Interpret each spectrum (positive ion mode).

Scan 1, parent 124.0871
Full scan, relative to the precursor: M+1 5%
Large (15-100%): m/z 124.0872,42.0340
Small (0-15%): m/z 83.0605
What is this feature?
Likely formula C6H9N3 ([M+H]+, ion C6H10N3+). Elutes at 7.5 min. Collision energy 30.
Structure candidates for C6H9N3 [M+H]+, most likely first: 43% 2,4,6-trimethyl-1,3,5-triazine, Cc1nc(C)nc(C)n1; 10% 3,3'-Iminobispropanenitrile, N#CCCNCCC#N; 3% 2,5-dimethylpyrimidin-4-amine, Cc1ncc(C)c(N)n1; 44% not listed
Peak assignments: 42.0340 C2H4N+; 83.0605 C4H7N2+; 124.0872 precursor

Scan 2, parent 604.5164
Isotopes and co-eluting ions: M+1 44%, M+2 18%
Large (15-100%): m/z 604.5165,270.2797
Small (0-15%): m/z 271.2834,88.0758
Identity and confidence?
Precursor ion composition C34H70NO7+; no structure assigned. Elutes at 7.5 min. Collision energy 30.
Peak assignments: 270.2797 C17H36NO+; 604.5165 precursor

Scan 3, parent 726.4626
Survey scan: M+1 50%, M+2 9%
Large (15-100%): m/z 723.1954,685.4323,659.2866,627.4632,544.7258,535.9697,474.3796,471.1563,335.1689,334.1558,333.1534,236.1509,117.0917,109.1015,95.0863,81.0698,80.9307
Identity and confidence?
Ion C41H57FN9O2+; neutral C41H56FN9O2, RDBE 18; structure open. Elutes at 7.4 min. Collision energy 30.
Peak assignments: 81.0698 C6H9+; 95.0863 C7H11+; 109.1015 C8H13+; 117.0917 C6H13O2+; 236.1509 C11H18N5O+; 333.1534 C22H20FNO+•; 334.1558 C20H20N3O2+; 335.1689 C22H22FNO+•; 627.4632 C38H57N7O+•

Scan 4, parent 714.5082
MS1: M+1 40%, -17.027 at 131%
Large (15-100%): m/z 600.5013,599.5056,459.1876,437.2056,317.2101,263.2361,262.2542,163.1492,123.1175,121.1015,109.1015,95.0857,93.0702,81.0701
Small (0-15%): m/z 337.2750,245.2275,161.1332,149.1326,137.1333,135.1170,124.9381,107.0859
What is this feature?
Ion formula C39H73NO8P+; adduct and structure open. Class: Glycerophospholipids. Elutes at 7.4 min. Collision energy 30.
Peak assignments: 81.0701 C6H9+; 93.0702 C7H9+; 95.0857 C7H11+; 107.0859 C8H11+; 109.1015 C8H13+; 121.1015 C9H13+; 123.1175 C9H15+; 135.1170 C10H15+; 137.1333 C10H17+; 149.1326 C11H17+; 161.1332 C12H17+; 163.1492 C12H19+; 245.2275 C18H29+; 262.2542 C18H32N+; 337.2750 C21H37O3+; 600.5013 C38H66NO4+

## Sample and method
Mass spectrometer: Thermo Orbitrap Exploris 120
Strain: isolate A40
Treatment: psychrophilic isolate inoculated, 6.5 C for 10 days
Material: sterilized milk culture
Group: psychrophile
Method: positive ion mode
Sample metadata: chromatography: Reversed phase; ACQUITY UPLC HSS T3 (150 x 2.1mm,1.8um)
Project: Community structure and metabolite profiles of psychrophiles and thermophiles in bovine raw milk from arid inland areas
